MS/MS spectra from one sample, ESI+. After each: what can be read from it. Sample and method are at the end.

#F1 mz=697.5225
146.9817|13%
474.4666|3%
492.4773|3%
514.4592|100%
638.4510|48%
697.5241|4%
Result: Lipid SM 32:1;O2 (C37H75N2O6P, [M+Na]+); chains and positions are not fixed. RT = 15.8 min.
Peak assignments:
146.9817 C2H5NaO4P+
638.4510 C34H66NNaO6P+ (loss of C3H9N)
697.5241 C37H75N2NaO6P+ precursor

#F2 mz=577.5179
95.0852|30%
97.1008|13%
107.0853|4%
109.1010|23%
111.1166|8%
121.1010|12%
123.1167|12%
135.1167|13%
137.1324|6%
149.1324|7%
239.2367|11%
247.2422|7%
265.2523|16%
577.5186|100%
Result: Composition C37H69O4+; not identified further. RT = 16.3 min.
Peak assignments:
95.0852 C7H11+
97.1008 C7H13+
107.0853 C8H11+
109.1010 C8H13+
111.1166 C8H15+
121.1010 C9H13+
123.1167 C9H15+
135.1167 C10H15+
137.1324 C10H17+
149.1324 C11H17+
239.2367 C16H31O+
247.2422 C18H31+
265.2523 C18H33O+
577.5186 C37H69O4+ precursor

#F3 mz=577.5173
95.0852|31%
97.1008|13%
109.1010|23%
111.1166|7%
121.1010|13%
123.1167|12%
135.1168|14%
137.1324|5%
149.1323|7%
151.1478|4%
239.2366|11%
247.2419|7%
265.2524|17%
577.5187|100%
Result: Composition C37H69O4+; not identified further. RT = 16.5 min.
Peak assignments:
95.0852 C7H11+
97.1008 C7H13+
109.1010 C8H13+
111.1166 C8H15+
121.1010 C9H13+
123.1167 C9H15+
135.1168 C10H15+
137.1324 C10H17+
149.1323 C11H17+
151.1478 C11H19+
239.2366 C16H31O+
247.2419 C18H31+
265.2524 C18H33O+
577.5187 C37H69O4+ precursor

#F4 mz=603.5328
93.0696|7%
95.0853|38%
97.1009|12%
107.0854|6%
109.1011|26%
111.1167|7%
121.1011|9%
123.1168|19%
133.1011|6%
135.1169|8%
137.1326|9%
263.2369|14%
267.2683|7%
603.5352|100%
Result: Ion C39H71O4+, likely [M+H-H2O]+ of C39H72O5; structure open. RT = 17.0 min.
Peak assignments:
93.0696 C7H9+
95.0853 C7H11+
97.1009 C7H13+
107.0854 C8H11+
109.1011 C8H13+
111.1167 C8H15+
121.1011 C9H13+
123.1168 C9H15+
133.1011 C10H13+
135.1169 C10H15+
137.1326 C10H17+
263.2369 C18H31O+
267.2683 C18H35O+
603.5352 C39H71O4+ precursor

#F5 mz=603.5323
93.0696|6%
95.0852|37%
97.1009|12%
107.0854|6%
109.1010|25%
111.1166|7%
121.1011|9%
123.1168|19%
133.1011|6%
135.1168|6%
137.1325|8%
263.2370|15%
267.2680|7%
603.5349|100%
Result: Ion C39H71O4+, likely [M+H-H2O]+ of C39H72O5; structure open. Likely class: Glycerolipids. RT = 17.1 min.
Peak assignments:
93.0696 C7H9+
95.0852 C7H11+
97.1009 C7H13+
107.0854 C8H11+
109.1010 C8H13+
111.1166 C8H15+
121.1011 C9H13+
123.1168 C9H15+
133.1011 C10H13+
135.1168 C10H15+
137.1325 C10H17+
263.2370 C18H31O+
267.2680 C18H35O+
603.5349 C39H71O4+ precursor

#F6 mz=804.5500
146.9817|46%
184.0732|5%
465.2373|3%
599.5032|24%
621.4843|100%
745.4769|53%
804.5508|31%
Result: Ion C44H80NNaO8P+, likely [M+Na]+ of C44H80NO8P; structure open. RT = 17.4 min.
Peak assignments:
146.9817 C2H5NaO4P+
745.4769 C41H71NaO8P+ (loss of C3H9N)
804.5508 C44H80NNaO8P+ precursor

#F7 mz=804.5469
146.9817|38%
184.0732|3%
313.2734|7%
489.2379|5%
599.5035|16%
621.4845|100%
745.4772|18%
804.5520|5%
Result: Ion C44H80NNaO8P+, likely [M+Na]+ of C44H80NO8P; structure open. Likely class: Glycerophospholipids. RT = 18.5 min.
Peak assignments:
146.9817 C2H5NaO4P+
313.2734 C19H37O3+
489.2379 C25H39NaO6P+
599.5035 C39H67O4+
745.4772 C41H71NaO8P+ (loss of C3H9N)
804.5520 C44H80NNaO8P+ precursor

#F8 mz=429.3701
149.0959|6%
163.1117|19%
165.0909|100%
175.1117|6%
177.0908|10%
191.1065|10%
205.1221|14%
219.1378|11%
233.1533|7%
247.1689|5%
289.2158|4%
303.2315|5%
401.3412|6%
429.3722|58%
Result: Composition C29H49O2+; not identified further. RT = 18.7 min.
Peak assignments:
149.0959 C10H13O+
163.1117 C11H15O+
165.0909 C10H13O2+
175.1117 C12H15O+
177.0908 C11H13O2+
191.1065 C12H15O2+
205.1221 C13H17O2+
219.1378 C14H19O2+
233.1533 C15H21O2+ (loss of C14H28)
247.1689 C16H23O2+ (loss of C13H26)
289.2158 C19H29O2+ (loss of C10H20)
303.2315 C20H31O2+ (loss of C9H18)
401.3412 C27H45O2+ (loss of C2H4)
429.3722 C29H49O2+ precursor

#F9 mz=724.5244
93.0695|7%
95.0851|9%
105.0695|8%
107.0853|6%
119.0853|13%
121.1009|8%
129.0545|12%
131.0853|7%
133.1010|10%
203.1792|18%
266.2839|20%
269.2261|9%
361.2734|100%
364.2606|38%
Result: Composition C41H75NO7P+; not identified further. Likely class: Glycerophospholipids. RT = 19.8 min.
Peak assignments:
93.0695 C7H9+
95.0851 C7H11+
105.0695 C8H9+
107.0853 C8H11+
119.0853 C9H11+
121.1009 C9H13+
129.0545 C6H9O3+
131.0853 C10H11+
133.1010 C10H13+
203.1792 C15H23+
266.2839 C18H36N+
269.2261 C20H29+
361.2734 C23H37O3+
364.2606 C18H39NO4P+

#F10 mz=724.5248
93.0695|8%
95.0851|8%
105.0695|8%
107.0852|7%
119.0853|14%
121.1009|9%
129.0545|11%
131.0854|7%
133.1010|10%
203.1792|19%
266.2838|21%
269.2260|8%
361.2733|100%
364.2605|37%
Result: Composition C41H75NO7P+; not identified further. RT = 19.9 min.
Peak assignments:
93.0695 C7H9+
95.0851 C7H11+
105.0695 C8H9+
107.0852 C8H11+
119.0853 C9H11+
121.1009 C9H13+
129.0545 C6H9O3+
131.0854 C10H11+
133.1010 C10H13+
203.1792 C15H23+
266.2838 C18H36N+
269.2260 C20H29+
361.2733 C23H37O3+
364.2605 C18H39NO4P+

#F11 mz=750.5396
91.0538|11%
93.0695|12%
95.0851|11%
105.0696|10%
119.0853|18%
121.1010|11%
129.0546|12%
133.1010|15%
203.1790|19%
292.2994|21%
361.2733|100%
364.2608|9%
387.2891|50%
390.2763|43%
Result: Composition C43H77NO7P+; not identified further. Likely class: Glycerophospholipids. RT = 20.1 min.
Peak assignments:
91.0538 C7H7+
93.0695 C7H9+
95.0851 C7H11+
105.0696 C8H9+
119.0853 C9H11+
121.1010 C9H13+
129.0546 C6H9O3+
133.1010 C10H13+
203.1790 C15H23+
292.2994 C20H38N+
361.2733 C23H37O3+
387.2891 C25H39O3+

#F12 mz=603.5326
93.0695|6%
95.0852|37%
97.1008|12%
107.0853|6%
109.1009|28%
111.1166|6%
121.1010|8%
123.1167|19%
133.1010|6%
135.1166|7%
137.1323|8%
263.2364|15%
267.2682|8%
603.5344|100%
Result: Ion C39H71O4+, likely [M+H-H2O]+ of C39H72O5; structure open. Likely class: Glycerolipids. RT = 20.9 min.
Peak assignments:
93.0695 C7H9+
95.0852 C7H11+
97.1008 C7H13+
107.0853 C8H11+
109.1009 C8H13+
111.1166 C8H15+
121.1010 C9H13+
123.1167 C9H15+
133.1010 C10H13+
135.1166 C10H15+
137.1323 C10H17+
263.2364 C18H31O+
267.2682 C18H35O+
603.5344 C39H71O4+ precursor

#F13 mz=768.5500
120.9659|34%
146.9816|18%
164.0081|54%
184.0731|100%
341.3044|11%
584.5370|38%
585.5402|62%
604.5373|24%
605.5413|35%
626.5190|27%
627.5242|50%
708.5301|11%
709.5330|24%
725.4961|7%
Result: Composition C43H79NO8P+; not identified further. RT = 20.9 min.
Peak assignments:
184.0731 C5H15NO4P+
341.3044 C21H41O3+
584.5370 C39H70NO2+ (loss of C4H9O6P)
708.5301 C41H75NO6P+ (loss of C2H4O2)

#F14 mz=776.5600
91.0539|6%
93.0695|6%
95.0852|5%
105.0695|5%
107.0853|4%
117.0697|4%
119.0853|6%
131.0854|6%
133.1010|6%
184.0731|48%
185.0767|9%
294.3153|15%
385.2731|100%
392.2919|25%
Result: Composition C45H79NO7P+; not identified further. RT = 21.2 min.
Peak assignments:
91.0539 C7H7+
93.0695 C7H9+
95.0852 C7H11+
105.0695 C8H9+
107.0853 C8H11+
117.0697 C9H9+
119.0853 C9H11+
131.0854 C10H11+
133.1010 C10H13+
184.0731 C5H15NO4P+
294.3153 C20H40N+
385.2731 C25H37O3+

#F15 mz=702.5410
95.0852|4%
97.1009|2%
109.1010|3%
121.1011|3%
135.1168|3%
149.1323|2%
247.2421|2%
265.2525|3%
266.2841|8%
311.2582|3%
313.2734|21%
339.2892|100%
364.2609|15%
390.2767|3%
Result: Ion C39H77NO7P+, likely [M+H]+ of C39H76NO7P; structure open. RT = 21.5 min.
Peak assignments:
266.2841 C18H36N+
313.2734 C19H37O3+
339.2892 C21H39O3+

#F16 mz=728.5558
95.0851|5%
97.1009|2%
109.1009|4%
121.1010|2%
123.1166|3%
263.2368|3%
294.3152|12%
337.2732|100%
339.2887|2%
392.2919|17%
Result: Composition C41H79NO7P+; not identified further. RT = 21.8 min.
Peak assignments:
95.0851 C7H11+
109.1009 C8H13+
294.3152 C20H40N+
337.2732 C21H37O3+

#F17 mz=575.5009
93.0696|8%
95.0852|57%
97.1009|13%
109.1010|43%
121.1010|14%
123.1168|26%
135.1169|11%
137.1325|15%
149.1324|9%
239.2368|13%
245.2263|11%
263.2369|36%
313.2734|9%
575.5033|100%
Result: Composition C37H67O4+; not identified further. RT = 22.1 min.
Peak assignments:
93.0696 C7H9+
95.0852 C7H11+
97.1009 C7H13+
109.1010 C8H13+
121.1010 C9H13+
123.1168 C9H15+
135.1169 C10H15+
137.1325 C10H17+
149.1324 C11H17+
239.2368 C16H31O+
245.2263 C18H29+
263.2369 C18H31O+
313.2734 C19H37O3+
575.5033 C37H67O4+ precursor

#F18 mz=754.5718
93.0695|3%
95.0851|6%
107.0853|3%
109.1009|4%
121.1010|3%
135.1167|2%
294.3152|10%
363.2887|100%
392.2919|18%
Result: Composition C43H81NO7P+; not identified further. RT = 22.1 min.
Peak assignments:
95.0851 C7H11+
294.3152 C20H40N+
363.2887 C23H39O3+

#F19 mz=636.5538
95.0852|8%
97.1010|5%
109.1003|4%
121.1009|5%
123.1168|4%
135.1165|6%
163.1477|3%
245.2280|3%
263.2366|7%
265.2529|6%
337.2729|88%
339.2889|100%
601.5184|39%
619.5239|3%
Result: [M+NH4]+ of DG 18:1_18:2, C39H70O5 (rule-based lipid annotation). Chain lengths come from the fragments; sn-positions and double-bond positions are open. RT = 22.2 min.
Peak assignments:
95.0852 C7H11+
97.1010 C7H13+
121.1009 C9H13+
135.1165 C10H15+
263.2366 C18H31O+
265.2529 C18H33O+
337.2729 C21H37O3+
339.2889 C21H39O3+
601.5184 C39H69O4+ (loss of H2O + NH3)

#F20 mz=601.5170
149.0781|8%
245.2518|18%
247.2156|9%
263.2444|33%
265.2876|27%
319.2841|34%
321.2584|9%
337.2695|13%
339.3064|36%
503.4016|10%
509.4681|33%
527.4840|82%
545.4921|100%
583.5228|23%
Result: Composition C39H69O4+; not identified further. This ion alone may not settle the call. RT = 22.2 min.
Peak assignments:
265.2876 C19H37+
319.2841 C18H39O4+
321.2584 C24H33+
509.4681 C36H61O+ (loss of C3H8O3)
527.4840 C36H63O2+ (loss of C3H6O2)
545.4921 C36H65O3+ (loss of C3H4O)

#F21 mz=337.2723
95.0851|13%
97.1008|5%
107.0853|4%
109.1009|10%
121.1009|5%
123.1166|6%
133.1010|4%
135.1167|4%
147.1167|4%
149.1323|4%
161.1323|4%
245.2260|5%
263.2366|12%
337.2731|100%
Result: Composition C21H37O3+; not identified further. RT = 22.2 min.
Peak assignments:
95.0851 C7H11+
97.1008 C7H13+
107.0853 C8H11+
109.1009 C8H13+
121.1009 C9H13+
123.1166 C9H15+
133.1010 C10H13+
135.1167 C10H15+
147.1167 C11H15+ (loss of C10H22O3)
149.1323 C11H17+ (loss of C10H20O3)
161.1323 C12H17+ (loss of C9H20O3)
245.2260 C18H29+ (loss of C3H8O3)
263.2366 C18H31O+ (loss of C3H6O2)
337.2731 C21H37O3+ precursor

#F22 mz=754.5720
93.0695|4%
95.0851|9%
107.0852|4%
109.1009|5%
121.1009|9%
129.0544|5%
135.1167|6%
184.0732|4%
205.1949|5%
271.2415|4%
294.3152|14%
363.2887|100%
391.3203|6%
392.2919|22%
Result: Composition C43H81NO7P+; not identified further. RT = 22.3 min.
Peak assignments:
93.0695 C7H9+
95.0851 C7H11+
107.0852 C8H11+
109.1009 C8H13+
121.1009 C9H13+
129.0544 C6H9O3+
135.1167 C10H15+
184.0732 C5H15NO4P+
205.1949 C15H25+
271.2415 C20H31+
294.3152 C20H40N+
363.2887 C23H39O3+
391.3203 C25H43O3+

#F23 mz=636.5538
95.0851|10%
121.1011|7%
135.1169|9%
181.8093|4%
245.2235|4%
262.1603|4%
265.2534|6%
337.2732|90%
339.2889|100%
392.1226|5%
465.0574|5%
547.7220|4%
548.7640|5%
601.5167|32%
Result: Head-group and chain ions give diacylglycerol: DG 18:1_18:2, C39H70O5, [M+NH4]+. RT = 22.3 min.
Peak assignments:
95.0851 C7H11+
121.1011 C9H13+
135.1169 C10H15+
265.2534 C18H33O+
337.2732 C21H37O3+
339.2889 C21H39O3+
601.5167 C39H69O4+ (loss of H2O + NH3)

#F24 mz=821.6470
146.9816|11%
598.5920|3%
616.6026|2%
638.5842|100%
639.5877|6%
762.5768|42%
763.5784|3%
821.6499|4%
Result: Ion C46H91N2NaO6P+, likely [M+Na]+ of C46H91N2O6P; structure open. Likely class: Sphingolipids. RT = 22.4 min.
Peak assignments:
146.9816 C2H5NaO4P+
762.5768 C43H82NNaO6P+ (loss of C3H9N)
821.6499 C46H91N2NaO6P+ precursor

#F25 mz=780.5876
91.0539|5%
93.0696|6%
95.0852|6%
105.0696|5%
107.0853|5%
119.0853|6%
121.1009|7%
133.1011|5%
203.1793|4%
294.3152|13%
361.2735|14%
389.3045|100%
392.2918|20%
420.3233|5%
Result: Composition C45H83NO7P+; not identified further. RT = 22.6 min.
Peak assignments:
91.0539 C7H7+
93.0696 C7H9+
95.0852 C7H11+
105.0696 C8H9+
107.0853 C8H11+
119.0853 C9H11+
121.1009 C9H13+
133.1011 C10H13+
203.1793 C15H23+
294.3152 C20H40N+
361.2735 C23H37O3+
389.3045 C25H41O3+

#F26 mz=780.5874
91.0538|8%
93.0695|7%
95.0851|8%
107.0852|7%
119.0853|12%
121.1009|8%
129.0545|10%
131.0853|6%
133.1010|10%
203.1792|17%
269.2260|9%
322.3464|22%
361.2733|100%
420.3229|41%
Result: Composition C45H83NO7P+; not identified further. RT = 22.8 min.
Peak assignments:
91.0538 C7H7+
93.0695 C7H9+
95.0851 C7H11+
107.0852 C8H11+
119.0853 C9H11+
121.1009 C9H13+
129.0545 C6H9O3+
131.0853 C10H11+
133.1010 C10H13+
203.1792 C15H23+
269.2260 C20H29+
322.3464 C22H44N+
361.2733 C23H37O3+

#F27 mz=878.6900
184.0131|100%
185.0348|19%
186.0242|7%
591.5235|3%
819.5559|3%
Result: No confident match or formula. RT = 22.8 min

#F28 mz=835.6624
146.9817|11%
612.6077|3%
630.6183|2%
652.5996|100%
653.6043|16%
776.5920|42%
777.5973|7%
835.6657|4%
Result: Lipid SM 42:2;O2 (C47H93N2O6P, [M+Na]+); chains and positions are not fixed. RT = 22.9 min.
Peak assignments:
146.9817 C2H5NaO4P+
776.5920 C44H84NNaO6P+ (loss of C3H9N)
835.6657 C47H93N2NaO6P+ precursor

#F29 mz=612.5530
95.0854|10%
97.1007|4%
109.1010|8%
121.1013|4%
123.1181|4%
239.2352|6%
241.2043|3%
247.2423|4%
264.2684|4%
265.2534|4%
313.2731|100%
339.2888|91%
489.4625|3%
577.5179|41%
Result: Level 3: DG 16:0_18:1 | C37H70O5 | [M+NH4]+. RT = 23.0 min.
Peak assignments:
95.0854 C7H11+
109.1010 C8H13+
121.1013 C9H13+
239.2352 C16H31O+
264.2684 C18H34N+
265.2534 C18H33O+
313.2731 C19H37O3+
339.2888 C21H39O3+
577.5179 C37H69O4+ (loss of H2O + NH3)

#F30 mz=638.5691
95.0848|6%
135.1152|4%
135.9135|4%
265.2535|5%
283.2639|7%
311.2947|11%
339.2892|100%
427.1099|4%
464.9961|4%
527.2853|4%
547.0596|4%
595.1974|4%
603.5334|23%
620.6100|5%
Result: Fragments are those of a diacylglycerol. Mass fits DG 18:1_18:1, C39H72O5, as [M+NH4]+. RT = 23.2 min.
Peak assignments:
95.0848 C7H11+
265.2535 C18H33O+
283.2639 C18H35O2+
311.2947 C20H39O2+
339.2892 C21H39O3+
603.5334 C39H71O4+ (loss of H2O + NH3)

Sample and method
Species: Homo sapiens
Instrument: LTQ Velos ETD
Run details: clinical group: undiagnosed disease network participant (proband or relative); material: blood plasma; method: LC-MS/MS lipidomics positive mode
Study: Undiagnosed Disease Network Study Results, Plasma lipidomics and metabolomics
